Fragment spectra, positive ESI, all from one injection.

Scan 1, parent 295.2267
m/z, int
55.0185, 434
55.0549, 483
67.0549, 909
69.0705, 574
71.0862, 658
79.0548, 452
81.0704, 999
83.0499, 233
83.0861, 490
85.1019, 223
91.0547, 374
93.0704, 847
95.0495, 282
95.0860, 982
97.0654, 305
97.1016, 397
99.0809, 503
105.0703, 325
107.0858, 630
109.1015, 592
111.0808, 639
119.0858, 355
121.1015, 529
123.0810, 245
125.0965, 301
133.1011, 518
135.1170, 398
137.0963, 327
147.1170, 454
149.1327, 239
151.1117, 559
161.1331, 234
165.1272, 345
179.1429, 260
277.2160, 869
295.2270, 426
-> Ion formula C18H31O3+; adduct and structure open. RT 8.6 min.
Annotated peaks: 295.2270 precursor | 277.2160 C18H29O2+ loss of H2O | 179.1429 C12H19O+ loss of C6H12O2 | 165.1272 C11H17O+ loss of C7H14O2 | 161.1331 C12H17+ loss of C6H14O3 | 151.1117 C10H15O+ loss of C8H16O2 | 149.1327 C11H17+ loss of C7H14O3 | 147.1170 C11H15+ loss of C7H16O3 | 137.0963 C9H13O+ loss of C9H18O2 | 135.1170 C10H15+ loss of C8H16O3 | 133.1011 C10H13+ loss of C8H18O3 | 125.0965 C8H13O+ loss of C10H18O2 | 123.0810 C8H11O+ loss of C10H20O2 | 121.1015 C9H13+ loss of C9H18O3 | 119.0858 C9H11+ loss of C9H20O3 | 111.0808 C7H11O+ loss of C11H20O2 | 109.1015 C8H13+ loss of C10H18O3 | 107.0858 C8H11+ loss of C10H20O3 | 105.0703 C8H9+ loss of C10H22O3 | 99.0809 C6H11O+ loss of C12H20O2 | 97.1016 C7H13+ loss of C11H18O3 | 97.0654 C6H9O+ loss of C12H22O2 | 95.0860 C7H11+ | 95.0495 C6H7O+ | 93.0704 C7H9+ | 91.0547 C7H7+ | 85.1019 C6H13+ | 83.0861 C6H11+ | 83.0499 C5H7O+ | 81.0704 C6H9+ | 79.0548 C6H7+ | 71.0862 C5H11+ | 69.0705 C5H9+ | 67.0549 C5H7+ | 55.0549 C4H7+ | 55.0185 C3H3O+

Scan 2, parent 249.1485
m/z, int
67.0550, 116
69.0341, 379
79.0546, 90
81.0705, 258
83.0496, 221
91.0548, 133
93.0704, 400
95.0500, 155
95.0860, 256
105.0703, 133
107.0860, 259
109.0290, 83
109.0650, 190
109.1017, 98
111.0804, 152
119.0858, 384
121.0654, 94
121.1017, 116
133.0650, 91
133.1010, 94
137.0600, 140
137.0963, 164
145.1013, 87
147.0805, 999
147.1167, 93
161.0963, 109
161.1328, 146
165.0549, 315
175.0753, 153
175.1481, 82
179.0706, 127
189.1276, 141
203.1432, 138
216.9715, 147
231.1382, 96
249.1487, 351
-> Ion C15H21O3+, likely [M+H]+ of C15H20O3; structure open. RT 8.7 min.
Annotated peaks: 249.1487 precursor | 231.1382 C15H19O2+ loss of H2O | 203.1432 C14H19O+ loss of CH2O2 | 189.1276 C13H17O+ loss of C2H4O2 | 179.0706 C10H11O3+ loss of C5H10 | 175.1481 C13H19+ loss of C2H2O3 | 175.0753 C11H11O2+ loss of C4H10O | 165.0549 C9H9O3+ loss of C6H12 | 161.1328 C12H17+ loss of C3H4O3 | 161.0963 C11H13O+ loss of C4H8O2 | 147.1167 C11H15+ loss of C4H6O3 | 147.0805 C10H11O+ loss of C5H10O2 | 145.1013 C11H13+ loss of C4H8O3 | 137.0963 C9H13O+ loss of C6H8O2 | 137.0600 C8H9O2+ loss of C7H12O | 133.1010 C10H13+ loss of C5H8O3 | 133.0650 C9H9O+ loss of C6H12O2 | 121.1017 C9H13+ loss of C6H8O3 | 121.0654 C8H9O+ loss of C7H12O2 | 119.0858 C9H11+ loss of C6H10O3 | 111.0804 C7H11O+ loss of C8H10O2 | 109.1017 C8H13+ loss of C7H8O3 | 109.0650 C7H9O+ loss of C8H12O2 | 109.0290 C6H5O2+ loss of C9H16O | 107.0860 C8H11+ loss of C7H10O3 | 105.0703 C8H9+ loss of C7H12O3 | 95.0860 C7H11+ loss of C8H10O3 | 95.0500 C6H7O+ loss of C9H14O2 | 93.0704 C7H9+ loss of C8H12O3 | 91.0548 C7H7+ loss of C8H14O3 | 83.0496 C5H7O+ loss of C10H14O2 | 81.0705 C6H9+ loss of C9H12O3 | 79.0546 C6H7+ loss of C9H14O3 | 69.0341 C4H5O+ loss of C11H16O2 | 67.0550 C5H7+ loss of C10H14O3

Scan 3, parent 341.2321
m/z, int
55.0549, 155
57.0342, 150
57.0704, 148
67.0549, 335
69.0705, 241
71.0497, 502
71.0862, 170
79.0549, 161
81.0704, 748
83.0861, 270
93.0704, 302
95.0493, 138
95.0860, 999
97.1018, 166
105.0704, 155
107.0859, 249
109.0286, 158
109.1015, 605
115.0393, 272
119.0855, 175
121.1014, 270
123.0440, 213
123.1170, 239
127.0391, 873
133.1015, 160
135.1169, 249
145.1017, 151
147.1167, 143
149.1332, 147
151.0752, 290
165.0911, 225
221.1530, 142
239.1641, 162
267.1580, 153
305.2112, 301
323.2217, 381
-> Ion formula C19H33O5+; adduct and structure open. RT 8.7 min.
Annotated peaks: 323.2217 C19H31O4+ loss of H2O | 305.2112 C19H29O3+ loss of 2 H2O | 239.1641 C14H23O3+ loss of C5H10O2 | 165.0911 C10H13O2+ loss of C9H20O3 | 151.0752 C9H11O2+ loss of C10H22O3 | 149.1332 C11H17+ loss of C8H16O5 | 147.1167 C11H15+ loss of C8H18O5 | 145.1017 C11H13+ loss of C8H20O5 | 135.1169 C10H15+ | 133.1015 C10H13+ | 127.0391 C6H7O3+ | 123.1170 C9H15+ | 123.0440 C7H7O2+ | 121.1014 C9H13+ | 119.0855 C9H11+ | 115.0393 C5H7O3+ | 109.1015 C8H13+ | 109.0286 C6H5O2+ | 107.0859 C8H11+ | 105.0704 C8H9+ | 97.1018 C7H13+ | 95.0860 C7H11+ | 95.0493 C6H7O+ | 93.0704 C7H9+ | 83.0861 C6H11+ | 81.0704 C6H9+ | 79.0549 C6H7+ | 71.0862 C5H11+ | 71.0497 C4H7O+ | 69.0705 C5H9+ | 67.0549 C5H7+ | 57.0704 C4H9+ | 57.0342 C3H5O+ | 55.0549 C4H7+

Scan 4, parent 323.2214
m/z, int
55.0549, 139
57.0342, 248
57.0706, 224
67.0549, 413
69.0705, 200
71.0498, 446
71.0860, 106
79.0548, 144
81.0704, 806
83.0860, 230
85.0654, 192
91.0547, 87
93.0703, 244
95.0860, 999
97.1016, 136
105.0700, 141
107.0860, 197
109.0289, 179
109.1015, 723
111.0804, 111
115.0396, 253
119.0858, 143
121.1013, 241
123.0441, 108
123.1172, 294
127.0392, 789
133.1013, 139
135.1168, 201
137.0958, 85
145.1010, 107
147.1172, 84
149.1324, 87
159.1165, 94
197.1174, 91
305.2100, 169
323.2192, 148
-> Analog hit: FA 18:2;O | [M+H-H2O]+ | delta +43.9898 | +CO2. Ion formula C19H31O4+. Probably a carboxyl group added; the site is not known. The scaffold is a hypothesis. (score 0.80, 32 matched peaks) Possibly an in-source product of scan 3. RT 8.8 min.
Annotated peaks: 323.2192 precursor | 159.1165 C12H15+ loss of C7H16O4 | 149.1324 C11H17+ loss of C8H14O4 | 147.1172 C11H15+ loss of C8H16O4 | 145.1010 C11H13+ loss of C8H18O4 | 135.1168 C10H15+ loss of C9H16O4 | 133.1013 C10H13+ loss of C9H18O4 | 127.0392 C6H7O3+ loss of C13H24O | 123.1172 C9H15+ | 123.0441 C7H7O2+ | 121.1013 C9H13+ | 119.0858 C9H11+ | 115.0396 C5H7O3+ | 111.0804 C7H11O+ | 109.1015 C8H13+ | 107.0860 C8H11+ | 105.0700 C8H9+ | 97.1016 C7H13+ | 95.0860 C7H11+ | 93.0703 C7H9+ | 91.0547 C7H7+ | 85.0654 C5H9O+ | 83.0860 C6H11+ | 81.0704 C6H9+ | 79.0548 C6H7+ | 71.0860 C5H11+ | 71.0498 C4H7O+ | 69.0705 C5H9+ | 67.0549 C5H7+ | 57.0706 C4H9+ | 55.0549 C4H7+

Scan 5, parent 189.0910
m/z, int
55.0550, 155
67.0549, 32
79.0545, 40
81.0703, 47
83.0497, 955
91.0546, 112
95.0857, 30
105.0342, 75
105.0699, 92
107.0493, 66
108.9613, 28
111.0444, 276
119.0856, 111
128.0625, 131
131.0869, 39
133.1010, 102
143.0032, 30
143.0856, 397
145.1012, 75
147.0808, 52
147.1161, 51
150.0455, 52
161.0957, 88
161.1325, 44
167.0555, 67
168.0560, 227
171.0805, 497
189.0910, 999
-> Ion formula C12H13O2+; adduct and structure open. RT 8.8 min.
Annotated peaks: 189.0910 precursor | 171.0805 C12H11O+ loss of H2O | 161.0957 C11H13O+ loss of CO | 147.0808 C10H11O+ loss of C2H2O | 145.1012 C11H13+ loss of CO2 | 143.0856 C11H11+ loss of CH2O2 | 133.1010 C10H13+ loss of C2O2 | 128.0625 C10H8+• | 119.0856 C9H11+ loss of C3H2O2 | 111.0444 C6H7O2+ loss of C6H6 | 107.0493 C7H7O+ loss of C5H6O | 105.0699 C8H9+ loss of C4H4O2 | 105.0342 C7H5O+ loss of C5H8O | 91.0546 C7H7+ loss of C5H6O2 | 83.0497 C5H7O+ loss of C7H6O | 81.0703 C6H9+ loss of C6H4O2 | 79.0545 C6H7+ loss of C6H6O2 | 55.0550 C4H7+ loss of C8H6O2

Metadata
Organism: Nostoc punctiforme PCC 73102
Acquired on: Q Exactive HF
Study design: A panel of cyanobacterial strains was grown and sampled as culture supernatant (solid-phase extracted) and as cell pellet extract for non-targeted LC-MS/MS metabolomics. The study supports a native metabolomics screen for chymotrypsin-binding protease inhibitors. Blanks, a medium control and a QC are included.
This injection: method: C18 reverse phase, positive ESI, Q Exactive HF; extract: solid-phase extraction of supernatant; material: culture supernatant (SPE)
Project: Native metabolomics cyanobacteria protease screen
